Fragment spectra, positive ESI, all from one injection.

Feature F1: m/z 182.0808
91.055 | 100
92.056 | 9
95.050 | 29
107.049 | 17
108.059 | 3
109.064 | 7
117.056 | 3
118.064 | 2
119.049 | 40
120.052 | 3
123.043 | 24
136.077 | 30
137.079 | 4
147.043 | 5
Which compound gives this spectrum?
Neutral formula C9H11NO3 ([M+H]+); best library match Tyrosine, SMILES NC(Cc1ccc(O)cc1)C(=O)O. The isomer 3-Hydroxyphenylalanine (NC(Cc1cccc(O)c1)C(=O)O) fits about as well. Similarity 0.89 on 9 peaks. Retention time: 22 s.
Assigned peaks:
147.043 = C9H7O2+ (loss of H2O + NH3)
136.077 = C8H10NO+ (loss of CH2O2)
123.043 = C7H7O2+ (loss of C2H5NO)
119.049 = C8H7O+ (loss of CH5NO2)
117.056 = C5H9O3+ (loss of C4H3N)
109.064 = C7H9O+ (loss of C2H3NO2)
107.049 = C7H7O+ (loss of C2H5NO2)
95.050 = C6H7O+ (loss of C3H5NO2)
91.055 = C7H7+ (loss of C2H5NO3)

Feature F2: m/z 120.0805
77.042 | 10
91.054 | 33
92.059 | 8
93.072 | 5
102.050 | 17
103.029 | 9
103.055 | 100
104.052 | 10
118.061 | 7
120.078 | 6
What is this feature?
Ion formula C8H10N+; adduct and structure open. Estimated probability 1.00. Retention time: 30 s.
Assigned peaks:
103.055 = C8H7+ (loss of NH3)
93.072 = C7H9+ (loss of HCN)
91.054 = C7H7+ (loss of CH3N)

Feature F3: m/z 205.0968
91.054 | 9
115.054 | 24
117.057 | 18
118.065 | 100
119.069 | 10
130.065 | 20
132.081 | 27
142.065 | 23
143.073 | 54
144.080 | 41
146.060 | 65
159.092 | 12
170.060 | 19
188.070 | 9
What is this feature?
Putatively Tryptophan (C11H12N2O2, [M+H]+): NC(Cc1c[nH]c2ccccc12)C(=O)O. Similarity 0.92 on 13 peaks. Retention time: 49 s.
Assigned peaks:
188.070 = C11H10NO2+ (loss of NH3)
170.060 = C11H8NO+ (loss of H2O + NH3)
159.092 = C10H11N2+ tryptophan immonium
146.060 = C9H8NO+ (loss of C2H5NO)
144.080 = C10H10N+ (loss of CH3NO2)
142.065 = C10H8N+ (loss of CH5NO2)
132.081 = C9H10N+ from *Cc1c[nH]c2ccccc12
130.065 = C9H8N+ indolylmethyl (quinolinium)
118.065 = C8H8N+ from *c1c[nH]c2ccccc12
115.054 = C9H7+ (loss of C2H6N2O2)
91.054 = C7H7+

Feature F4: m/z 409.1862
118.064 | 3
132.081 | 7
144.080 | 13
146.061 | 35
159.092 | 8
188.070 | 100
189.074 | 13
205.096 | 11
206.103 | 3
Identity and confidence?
Ion formula C22H25N4O4+; adduct and structure open. Class: Indoles and derivatives. Estimated probability 0.99. Retention time: 52 s.
Assigned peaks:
205.096 = C11H13N2O2+
188.070 = C11H10NO2+
159.092 = C10H11N2+
146.061 = C9H8NO+
144.080 = C10H10N+
132.081 = C9H10N+
Structure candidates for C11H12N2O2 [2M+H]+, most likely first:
Tryptophan, NC(Cc1c[nH]c2ccccc12)C(=O)O: 0.30
other: 0.70

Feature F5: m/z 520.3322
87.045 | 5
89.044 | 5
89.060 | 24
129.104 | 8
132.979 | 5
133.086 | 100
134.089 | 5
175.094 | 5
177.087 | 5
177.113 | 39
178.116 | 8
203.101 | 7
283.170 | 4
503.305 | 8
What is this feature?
Formula C22H46O12, ion [M+NH4]+. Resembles undecaethylene glycol (C(COCCO)OCCOCCOCCOCCOCCOCCOCCOCCOCCO) but not peak for peak; possibly an isomer. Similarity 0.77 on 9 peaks. Retention time: 192 s.
Assigned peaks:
503.305 = C22H47O12+ (loss of NH3)
177.113 = C8H17O4+
133.086 = C6H13O3+
89.060 = C4H9O2+
87.045 = C4H7O2+

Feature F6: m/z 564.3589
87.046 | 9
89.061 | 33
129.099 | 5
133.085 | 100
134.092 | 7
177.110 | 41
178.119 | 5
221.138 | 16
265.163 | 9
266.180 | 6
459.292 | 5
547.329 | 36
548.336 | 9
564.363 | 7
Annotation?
C24H50O13, [M+NH4]+: dodecaethylene glycol or an isomer (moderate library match). OCCOCCOCCOCCOCCOCCOCCOCCOCCOCCOCCOCCO. Retention time: 197 s.
Assigned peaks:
564.363 = C24H54NO13+ (precursor)
547.329 = C24H51O13+ (loss of NH3)
265.163 = C12H25O6+
221.138 = C10H21O5+
177.110 = C8H17O4+
133.085 = C6H13O3+
89.061 = C4H9O2+

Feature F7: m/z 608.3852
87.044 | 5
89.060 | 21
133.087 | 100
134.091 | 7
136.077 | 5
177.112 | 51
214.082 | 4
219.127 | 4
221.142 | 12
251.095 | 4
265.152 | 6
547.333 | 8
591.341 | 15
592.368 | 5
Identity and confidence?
[M+NH4]+ of C26H54O14. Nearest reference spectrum HO-PEG13-OH, OCCOCCOCCOCCOCCOCCOCCOCCOCCOCCOCCOCCOCCO; the fit is partial, so an isomer is as likely. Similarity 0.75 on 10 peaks. Retention time: 203 s.
Assigned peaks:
177.112 = C8H17O4+
133.087 = C6H13O3+
89.060 = C4H9O2+
87.044 = C4H7O2+

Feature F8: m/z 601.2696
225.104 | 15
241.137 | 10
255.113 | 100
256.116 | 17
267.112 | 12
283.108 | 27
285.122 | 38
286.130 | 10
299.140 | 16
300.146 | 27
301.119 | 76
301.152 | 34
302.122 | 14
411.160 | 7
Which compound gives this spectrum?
Ion C33H37N4O7+, likely [M+H]+ of C33H36N4O7; structure open. Estimated probability 0.96. Retention time: 226 s.
Assigned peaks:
301.119 = C16H17N2O4+
300.146 = C14H22NO6+
286.130 = C13H20NO6+
283.108 = C16H15N2O3+
255.113 = C15H15N2O2+
241.137 = C8H21N2O6+
225.104 = C14H13N2O+

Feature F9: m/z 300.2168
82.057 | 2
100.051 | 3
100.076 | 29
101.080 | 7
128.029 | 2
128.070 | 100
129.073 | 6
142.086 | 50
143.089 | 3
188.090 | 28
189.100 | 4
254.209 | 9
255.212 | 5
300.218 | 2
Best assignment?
Ion C16H30NO4+, likely [M+H]+ of C16H29NO4; structure open. Class: Carboxylic acids and derivatives. Estimated probability 0.97. Retention time: 270 s.
Assigned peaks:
300.218 = C16H30NO4+ (precursor)
254.209 = C15H28NO2+ (loss of CH2O2)
142.086 = C7H12NO2+
128.070 = C6H10NO2+
100.076 = C5H10NO+
Structure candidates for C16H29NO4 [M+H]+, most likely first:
4-(2-ethylhexoxy)-4-oxo-2-pyrrolidin-1-ylbutanoic acid, CCCCC(CC)COC(=O)CC(C(=O)O)N1CCCC1: 0.22
CCCCC(CC)COC(=O)CCN1CCCC1C(=O)O (in silico): 0.08
other: 0.70

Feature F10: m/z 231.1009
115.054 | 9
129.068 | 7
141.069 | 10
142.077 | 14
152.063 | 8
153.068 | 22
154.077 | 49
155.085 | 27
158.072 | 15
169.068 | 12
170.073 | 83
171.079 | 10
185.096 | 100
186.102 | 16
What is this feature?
Ion C14H15O3+, likely [M+H]+ of C14H14O3; structure open. Estimated probability 0.96. Retention time: 298 s.
Assigned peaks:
185.096 = C13H13O+ (loss of CH2O2)
155.085 = C12H11+ (loss of C2H4O3)
153.068 = C12H9+ (loss of C2H6O3)
141.069 = C11H9+ (loss of C3H6O3)
115.054 = C9H7+

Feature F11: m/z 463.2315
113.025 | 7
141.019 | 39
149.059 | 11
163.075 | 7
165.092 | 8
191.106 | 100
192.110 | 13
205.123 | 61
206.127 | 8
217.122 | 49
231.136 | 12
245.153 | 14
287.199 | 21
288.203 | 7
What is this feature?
Ion formula C25H35O8+; adduct and structure open. Estimated probability 0.98. Retention time: 325 s.
Assigned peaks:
287.199 = C19H27O2+
245.153 = C16H21O2+
231.136 = C15H19O2+
217.122 = C14H17O2+
205.123 = C13H17O2+
191.106 = C12H15O2+
165.092 = C10H13O2+
163.075 = C10H11O2+
149.059 = C9H9O2+
141.019 = C6H5O4+
113.025 = C5H5O3+

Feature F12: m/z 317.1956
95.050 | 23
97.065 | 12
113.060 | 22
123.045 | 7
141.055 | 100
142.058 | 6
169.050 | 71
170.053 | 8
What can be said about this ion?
Ion C16H29O6+, likely [M+H]+ of C16H28O6; structure open. Estimated probability 0.98. Retention time: 347 s.
Assigned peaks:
169.050 = C8H9O4+
141.055 = C7H9O3+
123.045 = C7H7O2+
113.060 = C6H9O2+
97.065 = C6H9O+
95.050 = C6H7O+

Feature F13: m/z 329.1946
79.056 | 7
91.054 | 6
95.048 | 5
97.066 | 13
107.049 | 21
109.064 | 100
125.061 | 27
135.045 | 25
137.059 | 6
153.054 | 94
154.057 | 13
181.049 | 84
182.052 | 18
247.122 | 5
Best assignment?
Ion C17H29O6+, likely [M+H]+ of C17H28O6; structure open. Estimated probability 0.98. Retention time: 360 s.
Assigned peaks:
181.049 = C9H9O4+
153.054 = C8H9O3+
137.059 = C8H9O2+
135.045 = C8H7O2+
125.061 = C7H9O2+
109.064 = C7H9O+
107.049 = C7H7O+
97.066 = C6H9O+
95.048 = C6H7O+
91.054 = C7H7+
79.056 = C6H7+
Structure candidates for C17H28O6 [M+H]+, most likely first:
3,5-bis(butoxycarbonyl)cyclohexane-1-carboxylic acid, CCCCOC(=O)C1CC(C(=O)O)CC(C(=O)OCCCC)C1: 0.08
CC(C)COC(=O)C1CCCC(C(=O)O)C1C(=O)OCC(C)C: 0.06
2,3-bis(butoxycarbonyl)cyclohexane-1-carboxylic acid, CCCCOC(=O)C1CCCC(C(=O)O)C1C(=O)OCCCC: 0.06
2,6-bis(butoxycarbonyl)cyclohexane-1-carboxylic acid, CCCCOC(=O)C1CCCC(C(=O)OCCCC)C1C(=O)O: 0.05
3,4-bis(butoxycarbonyl)cyclohexane-1-carboxylic acid, CCCCOC(=O)C1CCC(C(=O)O)CC1C(=O)OCCCC: 0.05
other: 0.70

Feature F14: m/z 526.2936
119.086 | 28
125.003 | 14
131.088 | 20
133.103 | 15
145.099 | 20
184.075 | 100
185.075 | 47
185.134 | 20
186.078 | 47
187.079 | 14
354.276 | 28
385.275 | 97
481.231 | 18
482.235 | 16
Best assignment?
Ion formula C27H45NO7P+; adduct and structure open. Estimated probability 1.00. Retention time: 375 s.
Assigned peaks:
482.235 = C24H37NO7P+ (loss of C3H8)
481.231 = C25H38O7P+ (loss of C2H7N)
385.275 = C25H37O3+
186.078 = C8H12NO4+
185.134 = C14H17+
133.103 = C10H13+
119.086 = C9H11+

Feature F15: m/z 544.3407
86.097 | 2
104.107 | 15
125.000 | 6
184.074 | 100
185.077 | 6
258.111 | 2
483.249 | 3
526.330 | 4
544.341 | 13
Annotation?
Level 3: LPC 20:4 | C28H50NO7P | [M+H]+. Retention time: 379 s.
Assigned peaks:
544.341 = C28H51NO7P+ (precursor)
125.000 = C2H6O4P+
104.107 = C5H14NO+

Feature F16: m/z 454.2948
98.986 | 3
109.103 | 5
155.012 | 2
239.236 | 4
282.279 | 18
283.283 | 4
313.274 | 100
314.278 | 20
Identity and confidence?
Lipid: LPE 16:0 (C21H44NO7P, [M+H]+). The spectrum gives chain length, not branching or attachment site. Retention time: 385 s.
Assigned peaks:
313.274 = C19H37O3+
282.279 = C18H36NO+
239.236 = C16H31O+
109.103 = C8H13+

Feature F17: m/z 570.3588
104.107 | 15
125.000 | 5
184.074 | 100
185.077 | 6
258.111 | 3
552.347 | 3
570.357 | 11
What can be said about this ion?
Level 3: LPC 22:5 | C30H52NO7P | [M+H]+. Double-bond position and branching are not determined. Retention time: 389 s.
Assigned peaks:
570.357 = C30H53NO7P+ (precursor)
125.000 = C2H6O4P+
104.107 = C5H14NO+

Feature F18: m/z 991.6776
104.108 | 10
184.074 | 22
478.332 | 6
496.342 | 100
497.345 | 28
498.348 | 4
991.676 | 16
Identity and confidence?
Ion formula C48H101N2O14P2+; adduct and structure open. Estimated probability 0.98. Retention time: 394 s.
Assigned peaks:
991.676 = C48H101N2O14P2+ (precursor)
104.108 = C5H14NO+

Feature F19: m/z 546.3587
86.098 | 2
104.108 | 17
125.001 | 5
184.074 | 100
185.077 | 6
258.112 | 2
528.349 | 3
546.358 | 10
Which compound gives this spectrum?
Lipid: LPC 20:3 (C28H52NO7P, [M+H]+). Double-bond position and branching are not determined. Retention time: 395 s.
Assigned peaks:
546.358 = C28H53NO7P+ (precursor)
125.001 = C2H6O4P+
104.108 = C5H14NO+

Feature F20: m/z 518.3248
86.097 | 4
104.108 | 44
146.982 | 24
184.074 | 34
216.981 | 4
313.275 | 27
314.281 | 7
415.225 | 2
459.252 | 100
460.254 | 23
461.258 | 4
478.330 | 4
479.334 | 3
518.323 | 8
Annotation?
Tentative: LPC 16:0 (C24H50NO7P, [M+Na]+). Branching and the place of the chain on the backbone are not determined. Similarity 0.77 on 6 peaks. Retention time: 395 s.
Assigned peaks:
518.323 = C24H50NNaO7P+ (precursor)
459.252 = C21H41NaO7P+ (loss of C3H9N)
415.225 = C19H37NaO6P+
313.275 = C19H37O3+
146.982 = C2H5NaO4P+
104.108 = C5H14NO+
86.097 = C5H12N+

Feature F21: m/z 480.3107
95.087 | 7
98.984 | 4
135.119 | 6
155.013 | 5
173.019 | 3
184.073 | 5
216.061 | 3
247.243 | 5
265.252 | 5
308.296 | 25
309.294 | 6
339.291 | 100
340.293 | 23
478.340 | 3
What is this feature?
Ion formula C23H47NO7P+; adduct and structure open. Estimated probability 1.00. Retention time: 396 s.
Assigned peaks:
339.291 = C21H39O3+
308.296 = C20H38NO+
265.252 = C18H33O+
247.243 = C18H31+
95.087 = C7H11+

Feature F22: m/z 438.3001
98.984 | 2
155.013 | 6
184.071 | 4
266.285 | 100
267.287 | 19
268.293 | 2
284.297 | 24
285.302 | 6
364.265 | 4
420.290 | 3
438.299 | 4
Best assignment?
Level 3: C21H44NO6P | [M+H]+ | LPE O-16:1 or isomer. Double-bond position and branching are not determined. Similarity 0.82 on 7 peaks. Retention time: 397 s.
Assigned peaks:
438.299 = C21H45NO6P+ (precursor)
364.265 = C18H39NO4P+ (loss of C3H6O2)
284.297 = C18H38NO+
266.285 = C18H36N+
98.984 = H4O4P+

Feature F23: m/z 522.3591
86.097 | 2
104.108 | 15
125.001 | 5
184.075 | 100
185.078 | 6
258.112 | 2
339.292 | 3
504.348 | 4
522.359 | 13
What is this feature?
Level 3: LPC 18:1 | C26H52NO7P | [M+H]+. The chain is known only by its carbons and double bonds. Retention time: 402 s.
Assigned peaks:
522.359 = C26H53NO7P+ (precursor)
125.001 = C2H6O4P+
104.108 = C5H14NO+

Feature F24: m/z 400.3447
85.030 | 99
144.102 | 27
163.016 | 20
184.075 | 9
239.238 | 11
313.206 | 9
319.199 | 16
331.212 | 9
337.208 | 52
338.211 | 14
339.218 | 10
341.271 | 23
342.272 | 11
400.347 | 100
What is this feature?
Ion formula C23H46NO4+; adduct and structure open. Estimated probability 1.00. Retention time: 403 s.
Assigned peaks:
400.347 = C23H46NO4+ (precursor)
341.271 = C20H37O4+ (loss of C3H9N)
239.238 = C16H31O+
144.102 = C7H14NO2+
85.030 = C4H5O2+

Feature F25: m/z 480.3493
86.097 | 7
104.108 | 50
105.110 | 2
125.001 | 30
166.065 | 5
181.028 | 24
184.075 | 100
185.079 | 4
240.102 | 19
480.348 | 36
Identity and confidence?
Ion formula C24H51NO6P+; adduct and structure open. Estimated probability 1.00. Retention time: 405 s.
Assigned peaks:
480.348 = C24H51NO6P+ (precursor)
125.001 = C2H6O4P+
104.108 = C5H14NO+
86.097 = C5H12N+

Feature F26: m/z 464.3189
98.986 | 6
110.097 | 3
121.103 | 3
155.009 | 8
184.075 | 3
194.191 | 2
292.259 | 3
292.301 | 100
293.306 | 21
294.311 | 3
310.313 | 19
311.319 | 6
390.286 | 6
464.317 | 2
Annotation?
Ion C23H47NO6P+, likely [M+H]+ of C23H46NO6P; structure open. Class: Glycerophospholipids. Estimated probability 0.97. Retention time: 406 s.
Assigned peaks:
464.317 = C23H47NO6P+ (precursor)
310.313 = C20H40NO+
292.301 = C20H38N+
155.009 = C3H8O5P+
98.986 = H4O4P+
Structure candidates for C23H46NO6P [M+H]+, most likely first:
CCCCCC=CCC=CCCCCCCCCNCCOP(=O)(O)OCC(O)CO (in silico): 0.14
other: 0.86

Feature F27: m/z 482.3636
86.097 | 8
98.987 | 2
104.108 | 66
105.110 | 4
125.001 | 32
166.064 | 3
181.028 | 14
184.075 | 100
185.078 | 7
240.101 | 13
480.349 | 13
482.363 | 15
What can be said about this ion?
C24H52NO6P, [M+H]+: LPC O-16:0 or an isomer (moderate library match). Branching and the place of the chain on the backbone are not determined. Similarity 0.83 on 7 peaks. Retention time: 407 s.
Assigned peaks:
482.363 = C24H53NO6P+ (precursor)
125.001 = C2H6O4P+
104.108 = C5H14NO+

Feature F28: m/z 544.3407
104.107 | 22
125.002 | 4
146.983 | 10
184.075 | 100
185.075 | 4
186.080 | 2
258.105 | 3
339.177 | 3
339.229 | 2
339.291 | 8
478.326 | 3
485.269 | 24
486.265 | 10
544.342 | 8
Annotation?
Ion formula C26H52NNaO7P+; adduct and structure open. Class: Glycerophospholipids. Estimated probability 0.95. Retention time: 411 s.
Assigned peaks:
544.342 = C26H52NNaO7P+ (precursor)
486.265 = C22H42NNaO7P+ (loss of C4H10)
485.269 = C23H43NaO7P+ (loss of C3H9N)
104.107 = C5H14NO+

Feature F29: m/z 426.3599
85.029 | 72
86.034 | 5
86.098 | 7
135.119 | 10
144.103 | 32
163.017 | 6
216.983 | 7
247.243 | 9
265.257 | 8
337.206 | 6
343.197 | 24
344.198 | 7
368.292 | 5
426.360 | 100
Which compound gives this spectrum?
Lipid: CAR 18:1 (C25H47NO4, [M+H]+). The chain is known only by its carbons and double bonds. Retention time: 412 s.
Assigned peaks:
426.360 = C25H48NO4+ (precursor)
247.243 = C18H31+
144.103 = C7H14NO2+
135.119 = C10H15+
86.098 = C5H12N+
85.029 = C4H5O2+

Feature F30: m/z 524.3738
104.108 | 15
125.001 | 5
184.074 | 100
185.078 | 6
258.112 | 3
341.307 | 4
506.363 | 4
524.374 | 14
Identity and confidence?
LPC 18:0, C26H54NO7P, [M+H]+; lysophosphatidylcholine by its class-specific fragments. Retention time: 433 s.
Assigned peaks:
524.374 = C26H55NO7P+ (precursor)
506.363 = C26H53NO6P+ (loss of H2O)
125.001 = C2H6O4P+
104.108 = C5H14NO+

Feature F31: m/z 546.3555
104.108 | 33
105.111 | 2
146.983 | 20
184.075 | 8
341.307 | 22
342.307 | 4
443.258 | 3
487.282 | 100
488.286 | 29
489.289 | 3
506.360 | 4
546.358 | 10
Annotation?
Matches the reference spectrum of LPC 18:0: C26H54NO7P, ion [M+Na]+. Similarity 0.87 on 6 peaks. Retention time: 433 s.
Assigned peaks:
546.358 = C26H54NNaO7P+ (precursor)
487.282 = C23H45NaO7P+ (loss of C3H9N)
341.307 = C21H41O3+
104.108 = C5H14NO+

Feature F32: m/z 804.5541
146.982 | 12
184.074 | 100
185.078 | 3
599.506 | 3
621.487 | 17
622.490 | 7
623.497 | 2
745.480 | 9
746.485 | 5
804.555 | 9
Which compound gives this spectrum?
Ion formula C44H80NNaO8P+; adduct and structure open. Estimated probability 0.98. Retention time: 513 s.
Assigned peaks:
804.555 = C44H80NNaO8P+ (precursor)
745.480 = C41H71NaO8P+ (loss of C3H9N)
146.982 = C2H5NaO4P+

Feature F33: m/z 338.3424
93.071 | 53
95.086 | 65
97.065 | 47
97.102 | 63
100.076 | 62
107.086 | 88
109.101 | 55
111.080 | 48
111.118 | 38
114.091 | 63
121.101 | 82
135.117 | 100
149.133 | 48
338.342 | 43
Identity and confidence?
C22H43NO, [M+H]+: FA 22:1 amide or an isomer (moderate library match). The chain is known only by its carbons and double bonds. Retention time: 545 s.
Assigned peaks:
338.342 = C22H44NO+ (precursor)
149.133 = C11H17+
135.117 = C10H15+
121.101 = C9H13+
114.091 = C6H12NO+
111.118 = C8H15+
109.101 = C8H13+
107.086 = C8H11+
100.076 = C5H10NO+
97.102 = C7H13+
95.086 = C7H11+

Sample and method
Sample origin: Homo sapiens
Acquired on: maXis
Material: plasma
Project: S aureus infection biomarkers
MassIVE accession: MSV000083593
